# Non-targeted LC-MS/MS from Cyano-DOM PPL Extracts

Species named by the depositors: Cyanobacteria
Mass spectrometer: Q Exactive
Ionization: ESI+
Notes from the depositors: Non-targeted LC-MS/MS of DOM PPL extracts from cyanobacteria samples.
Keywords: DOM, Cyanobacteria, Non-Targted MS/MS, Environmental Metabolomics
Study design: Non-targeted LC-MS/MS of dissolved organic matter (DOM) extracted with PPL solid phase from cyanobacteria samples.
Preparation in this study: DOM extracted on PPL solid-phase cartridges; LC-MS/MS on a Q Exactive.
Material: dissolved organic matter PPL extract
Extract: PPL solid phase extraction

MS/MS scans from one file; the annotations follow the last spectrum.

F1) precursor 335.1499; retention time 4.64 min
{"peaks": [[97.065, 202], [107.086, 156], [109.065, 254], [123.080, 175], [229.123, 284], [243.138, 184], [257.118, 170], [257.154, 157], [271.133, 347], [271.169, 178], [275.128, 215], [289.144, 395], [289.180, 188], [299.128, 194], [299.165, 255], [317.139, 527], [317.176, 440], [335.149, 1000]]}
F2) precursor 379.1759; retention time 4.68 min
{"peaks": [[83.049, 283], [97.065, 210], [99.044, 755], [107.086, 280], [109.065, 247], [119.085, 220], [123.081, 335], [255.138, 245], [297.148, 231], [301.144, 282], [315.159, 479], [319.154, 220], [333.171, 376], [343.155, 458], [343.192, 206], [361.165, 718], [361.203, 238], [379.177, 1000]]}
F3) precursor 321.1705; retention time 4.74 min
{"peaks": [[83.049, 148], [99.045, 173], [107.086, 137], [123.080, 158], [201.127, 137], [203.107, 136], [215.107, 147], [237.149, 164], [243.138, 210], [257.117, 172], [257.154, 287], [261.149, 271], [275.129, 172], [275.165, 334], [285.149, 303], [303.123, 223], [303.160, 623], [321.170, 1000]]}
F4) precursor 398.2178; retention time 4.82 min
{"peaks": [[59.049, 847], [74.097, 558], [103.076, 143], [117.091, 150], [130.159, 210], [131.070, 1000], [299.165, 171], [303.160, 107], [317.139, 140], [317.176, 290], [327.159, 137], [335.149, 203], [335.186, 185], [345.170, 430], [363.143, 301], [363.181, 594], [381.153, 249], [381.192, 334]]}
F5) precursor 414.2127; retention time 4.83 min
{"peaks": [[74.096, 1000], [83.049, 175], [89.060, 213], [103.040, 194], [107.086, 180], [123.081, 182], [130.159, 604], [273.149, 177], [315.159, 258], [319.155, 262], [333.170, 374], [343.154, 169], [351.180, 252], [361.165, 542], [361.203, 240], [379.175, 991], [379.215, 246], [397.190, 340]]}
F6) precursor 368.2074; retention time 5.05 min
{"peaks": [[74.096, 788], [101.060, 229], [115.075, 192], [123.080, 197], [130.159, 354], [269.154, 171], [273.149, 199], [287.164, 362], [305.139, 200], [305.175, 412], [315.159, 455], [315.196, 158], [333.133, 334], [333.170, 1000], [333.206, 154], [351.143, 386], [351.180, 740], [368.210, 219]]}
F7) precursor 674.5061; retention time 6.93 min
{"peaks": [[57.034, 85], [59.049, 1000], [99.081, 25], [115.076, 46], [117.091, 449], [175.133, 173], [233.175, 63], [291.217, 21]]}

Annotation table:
F1 (335.1499): The ion is C18H23O6+.
Peak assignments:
  97.065: C6H9O+
  107.086: C8H11+
  109.065: C7H9O+
  123.080: C8H11O+
  229.123: C15H17O2+
  243.138: C16H19O2+ (C2H4O4 lost)
  257.118: C16H17O3+ (C2H6O3 lost)
  257.154: C17H21O2+ (CH2O4 lost)
  271.133: C17H19O3+ (CH2O2 + H2O lost)
  275.128: C16H19O4+ (C2H4O2 lost)
  289.144: C17H21O4+ (CH2O2 lost)
  299.128: C18H19O4+ (2 H2O lost)
  317.139: C18H21O5+ (H2O lost)
  335.149: precursor
F2 (379.1759): Ion C20H27O7+, likely [M+H]+ of C20H26O7; structure open. Confidence 0.92.
Peak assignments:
  83.049: C5H7O+
  97.065: C6H9O+
  99.044: C5H7O2+
  107.086: C8H11+
  109.065: C7H9O+
  119.085: C9H11+
  123.081: C8H11O+
  255.138: C17H19O2+
  297.148: C19H21O3+ (CH6O4 lost)
  301.144: C18H21O4+ (C2H6O3 lost)
  315.159: C19H23O4+ (CH2O2 + H2O lost)
  319.154: C18H23O5+ (C2H4O2 lost)
  333.171: C19H25O5+ (CH2O2 lost)
  343.155: C20H23O5+ (2 H2O lost)
  361.165: C20H25O6+ (H2O lost)
  379.177: precursor
F3 (321.1705): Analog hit: artemisinin | CC1CCC2C(C)C(=O)OC3OC4(C)CCC1C32OO4 | [M+H-H2O]+ | delta +56.0262 | +C3H4O. (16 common, 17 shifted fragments) Ion formula C18H25O5+. The scaffold is a hypothesis.
Peak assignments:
  99.045: C5H7O2+
  107.086: C8H11+
  123.080: C8H11O+
  201.127: C14H17O+
  203.107: C13H15O2+
  215.107: C14H15O2+
  237.149: C14H21O3+ (C4H4O2 lost)
  243.138: C16H19O2+ (C2H6O3 lost)
  257.154: C17H21O2+ (CH2O2 + H2O lost)
  261.149: C16H21O3+ (C2H4O2 lost)
  275.165: C17H23O3+ (CH2O2 lost)
  285.149: C18H21O3+ (2 H2O lost)
  303.160: C18H23O4+ (H2O lost)
  321.170: precursor
F4 (398.2178): The ion is C20H32NO7+. Confidence 0.98.
Peak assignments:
  59.049: C3H7O+
  103.076: C5H11O2+
  117.091: C6H13O2+
  131.070: C6H11O3+
  299.165: C19H23O3+ (CH9NO4 lost)
  303.160: C18H23O4+ (C2H9NO3 lost)
  317.139: C18H21O5+ (C2H11NO2 lost)
  317.176: C19H25O4+ (CH7NO3 lost)
  327.159: C20H23O4+ (H9NO3 lost)
  335.149: C18H23O6+ (C2H9NO lost)
  335.186: C19H27O5+ (CH5NO2 lost)
  345.170: C20H25O5+ (2 H2O + NH3 lost)
  363.181: C20H27O6+ (H2O + NH3 lost)
  381.192: C20H29O7+ (NH3 lost)
F5 (414.2127): The ion is C20H32NO8+. Confidence 0.98.
Peak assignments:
  83.049: C5H7O+
  89.060: C4H9O2+
  103.040: C4H7O3+
  107.086: C8H11+
  123.081: C8H11O+
  273.149: C17H21O3+
  315.159: C19H23O4+ (CH9NO4 lost)
  319.155: C18H23O5+ (C2H9NO3 lost)
  333.170: C19H25O5+ (CH7NO3 lost)
  343.154: C20H23O5+ (H9NO3 lost)
  351.180: C19H27O6+ (CH5NO2 lost)
  361.165: C20H25O6+ (2 H2O + NH3 lost)
  379.175: C20H27O7+ (H2O + NH3 lost)
F6 (368.2074): The ion is C19H30NO6+. Confidence 1.00.
Peak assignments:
  101.060: C5H9O2+
  115.075: C6H11O2+
  123.080: C8H11O+
  269.154: C18H21O2+ (CH9NO4 lost)
  273.149: C17H21O3+ (C2H9NO3 lost)
  287.164: C18H23O3+ (CH7NO3 lost)
  305.139: C17H21O5+ (C2H9NO lost)
  305.175: C18H25O4+ (CH5NO2 lost)
  315.159: C19H23O4+ (2 H2O + NH3 lost)
  333.170: C19H25O5+ (H2O + NH3 lost)
  351.180: C19H27O6+ (NH3 lost)
  368.210: precursor
F7 (674.5061): PPG (11), CC(O)COC(C)COC(C)COC(C)COC(C)COC(C)COC(C)COC(C)COC(C)COC(C)COC(C)CO; C33H68O12, [M+NH4]+. No standard was run. Likely class: Organooxygen compounds. Confidence 0.94.
Ranked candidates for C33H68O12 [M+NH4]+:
  PPG (11), CC(O)COC(C)COC(C)COC(C)COC(C)COC(C)COC(C)COC(C)COC(C)COC(C)COC(C)CO (0.94)
  not listed (0.06)
Peak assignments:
  57.034: C3H5O+
  59.049: C3H7O+
  115.076: C6H11O2+
  117.091: C6H13O2+
  175.133: C9H19O3+
  233.175: C12H25O4+
